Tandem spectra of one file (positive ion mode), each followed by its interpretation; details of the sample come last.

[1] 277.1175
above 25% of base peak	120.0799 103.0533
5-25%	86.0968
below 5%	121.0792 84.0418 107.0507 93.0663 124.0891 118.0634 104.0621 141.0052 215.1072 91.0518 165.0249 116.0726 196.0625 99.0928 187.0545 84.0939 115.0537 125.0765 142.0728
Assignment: Ion C14H17N2O4+, likely [M+H]+ of C14H16N2O4; structure open. Likely class: Carboxylic acids and derivatives. RT = 3.4 min.
Annotated peaks: m/z 86.0968 C5H12N+; m/z 103.0533 C8H7+; m/z 120.0799 C8H10N+

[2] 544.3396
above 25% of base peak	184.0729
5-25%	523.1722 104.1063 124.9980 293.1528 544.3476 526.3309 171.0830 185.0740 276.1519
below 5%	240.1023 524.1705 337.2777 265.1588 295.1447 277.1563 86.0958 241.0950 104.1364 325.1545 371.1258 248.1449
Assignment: Fragments are those of a lysophosphatidylcholine. Mass fits LPC 20:4, C28H50NO7P, as [M+H]+. RT = 6.6 min.
Annotated peaks: m/z 104.1063 C5H14NO+; m/z 124.9980 C2H6O4P+; m/z 265.1588 C19H21O+; m/z 293.1528 C20H21O2+

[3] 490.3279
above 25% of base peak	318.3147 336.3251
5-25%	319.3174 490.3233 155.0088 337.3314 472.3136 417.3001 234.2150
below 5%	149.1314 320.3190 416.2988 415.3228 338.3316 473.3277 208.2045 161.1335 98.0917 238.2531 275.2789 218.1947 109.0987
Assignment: Ion C25H49NO6P+, likely [M+H]+ of C25H48NO6P; structure open. RT = 7.3 min.
Structure candidates for C25H48NO6P [M+H]+, most likely first: CCC=CCC=CCC=CCCCCCCCCCCNCCOP(=O)(O)OCC(O)CO (in silico) (6%); CCCCCCCCC=CCCCCCCCCC#COCC(O)COP(=O)(O)OCCN (4%); not listed (90%)
Annotated peaks: m/z 149.1314 C11H17+; m/z 155.0088 C3H8O5P+; m/z 318.3147 C22H40N+; m/z 336.3251 C22H42NO+; m/z 472.3136 C25H47NO5P+ (H2O lost); m/z 490.3233 precursor

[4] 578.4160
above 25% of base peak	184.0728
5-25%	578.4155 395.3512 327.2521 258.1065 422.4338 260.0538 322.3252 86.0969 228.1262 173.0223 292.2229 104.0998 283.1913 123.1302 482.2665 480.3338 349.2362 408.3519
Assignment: Ion C30H61NO7P+, likely [M+H]+ of C30H60NO7P; structure open. RT = 8.3 min.
Annotated peaks: m/z 86.0969 C5H12N+; m/z 258.1065 C8H21NO6P+; m/z 327.2521 C19H35O4+; m/z 395.3512 C25H47O3+; m/z 422.4338 C28H56NO+; m/z 578.4155 precursor

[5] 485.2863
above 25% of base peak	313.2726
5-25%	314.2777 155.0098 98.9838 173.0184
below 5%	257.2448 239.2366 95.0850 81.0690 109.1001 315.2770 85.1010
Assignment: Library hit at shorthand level: LPG 16:0 | C22H45O9P | [M+H]+. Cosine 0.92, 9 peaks. RT = 6.9 min.
Annotated peaks: m/z 109.1001 C8H13+; m/z 155.0098 C3H8O5P+; m/z 239.2366 C16H31O+; m/z 257.2448 C16H33O2+; m/z 313.2726 C19H37O3+

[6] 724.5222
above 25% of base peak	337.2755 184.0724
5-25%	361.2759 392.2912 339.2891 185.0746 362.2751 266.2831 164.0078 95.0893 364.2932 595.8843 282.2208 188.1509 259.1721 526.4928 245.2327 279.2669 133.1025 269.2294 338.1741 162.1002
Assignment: Ion formula C39H76NNaO7P+; adduct and structure open. Another ion of the same compound would help confirm this. RT = 7.3 min.
Annotated peaks: m/z 164.0078 C2H8NNaO4P+; m/z 266.2831 C18H36N+; m/z 279.2669 C19H35O+; m/z 282.2208 C20H28N+; m/z 337.2755 C24H35N+•; m/z 339.2891 C21H39O3+; m/z 361.2759 C26H35N+•

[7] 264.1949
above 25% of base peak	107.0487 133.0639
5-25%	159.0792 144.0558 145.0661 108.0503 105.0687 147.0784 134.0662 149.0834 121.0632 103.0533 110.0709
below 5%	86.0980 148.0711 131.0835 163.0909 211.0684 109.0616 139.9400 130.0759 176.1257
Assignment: Ion formula C16H26NO2+; adduct and structure open. RT = 3.4 min.
Annotated peaks: m/z 103.0533 C8H7+; m/z 105.0687 C8H9+; m/z 107.0487 C7H7O+; m/z 121.0632 C8H9O+; m/z 133.0639 C9H9O+; m/z 144.0558 C10H8O+•; m/z 147.0784 C10H11O+

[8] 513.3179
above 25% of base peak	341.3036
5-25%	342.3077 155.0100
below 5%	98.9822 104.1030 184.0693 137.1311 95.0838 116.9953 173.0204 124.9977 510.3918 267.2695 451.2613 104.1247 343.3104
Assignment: Lipid LPG 18:0 (C24H49O9P, [M+H]+); chains and positions are not fixed. RT = 7.6 min.
Annotated peaks: m/z 155.0100 C3H8O5P+; m/z 341.3036 C21H41O3+

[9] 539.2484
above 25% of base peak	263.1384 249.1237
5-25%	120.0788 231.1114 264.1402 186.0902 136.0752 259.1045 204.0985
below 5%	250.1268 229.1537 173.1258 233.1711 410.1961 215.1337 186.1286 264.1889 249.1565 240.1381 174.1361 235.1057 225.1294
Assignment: Ion C28H35N4O7+, likely [M+H]+ of C28H34N4O7; structure open. RT = 4.2 min.
Structure candidates for C28H34N4O7 [M+H]+, most likely first: NC(CCC(=O)O)C(=O)NC(Cc1ccccc1)C(=O)N1CCCC1C(=O)NC(Cc1ccccc1)C(=O)O (in silico) (19%); NC(CCC(=O)NC(Cc1ccccc1)C(=O)N1CCCC1C(=O)NC(Cc1ccccc1)C(=O)O)C(=O)O (in silico) (3%); not listed (78%)
Annotated peaks: m/z 120.0788 C8H10N+; m/z 136.0752 C8H10NO+; m/z 186.0902 C12H12NO+; m/z 229.1537 C11H21N2O3+; m/z 231.1114 C13H15N2O2+; m/z 249.1237 C16H15N3+•; m/z 259.1045 C14H15N2O3+; m/z 263.1384 C14H19N2O3+

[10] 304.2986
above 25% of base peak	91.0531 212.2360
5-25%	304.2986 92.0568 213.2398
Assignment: [M]+ of C21H38N: Benzododecinium, CCCCCCCCCCCC[N+](C)(C)Cc1ccccc1, or an isomer much like it. RT = 6.9 min.
Structure candidates for C21H38N [M]+, most likely first: Benzododecinium, CCCCCCCCCCCC[N+](C)(C)Cc1ccccc1 (97%); not listed (3%)
Annotated peaks: m/z 91.0531 C7H7+; m/z 212.2360 C14H30N+ (C7H8 lost); m/z 304.2986 precursor

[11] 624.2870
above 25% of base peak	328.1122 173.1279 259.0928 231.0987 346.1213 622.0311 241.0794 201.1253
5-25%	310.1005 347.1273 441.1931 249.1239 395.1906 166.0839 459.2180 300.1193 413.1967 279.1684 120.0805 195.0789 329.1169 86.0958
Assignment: Ion C28H42N5O11+, likely [M+H]+ of C28H41N5O11; structure open. RT = 3.8 min.
Structure candidates for C28H41N5O11 [M+H]+, most likely first: CCC(C)C(NC(=O)C(CO)NC(=O)C(CCC(=O)O)NC(=O)C(N)CCC(=O)O)C(=O)NC(Cc1ccccc1)C(=O)O (in silico) (7%); CC(C)CC(NC(=O)C(CO)NC(=O)C(CCC(=O)O)NC(=O)C(N)CCC(=O)O)C(=O)NC(Cc1ccccc1)C(=O)O (in silico) (3%); not listed (90%)
Annotated peaks: m/z 86.0958 C5H12N+; m/z 120.0805 C8H10N+; m/z 173.1279 C8H17N2O2+; m/z 195.0789 C14H11O+; m/z 201.1253 C14H17O+; m/z 241.0794 C10H13N2O5+; m/z 259.0928 C13H13N3O3+•; m/z 279.1684 C15H23N2O3+; m/z 310.1005 C13H16N3O6+; m/z 346.1213 C13H20N3O8+; m/z 441.1931 C19H29N4O8+

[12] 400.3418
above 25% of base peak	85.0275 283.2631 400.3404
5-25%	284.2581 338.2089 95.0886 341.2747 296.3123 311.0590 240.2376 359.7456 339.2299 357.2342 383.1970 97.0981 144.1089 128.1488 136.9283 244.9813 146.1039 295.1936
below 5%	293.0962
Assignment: Ion formula C23H46NO4+; adduct and structure open. RT = 7.5 min.
Annotated peaks: m/z 85.0275 C4H5O2+; m/z 283.2631 C18H35O2+; m/z 284.2581 C17H34NO2+; m/z 400.3404 precursor

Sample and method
Sample origin: Homo sapiens
Mass spectrometer: maXis
Preparation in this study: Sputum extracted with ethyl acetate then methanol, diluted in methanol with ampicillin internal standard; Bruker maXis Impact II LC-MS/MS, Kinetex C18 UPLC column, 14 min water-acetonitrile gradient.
Sample metadata: clinical group: cystic fibrosis; material: sputum; method: Bruker maXis Impact II, C18 reversed-phase LC-MS/MS; extract: ethyl acetate and methanol
Study: Longitudinal CF Sputum Samples
Keywords: Cystic Fibrosis
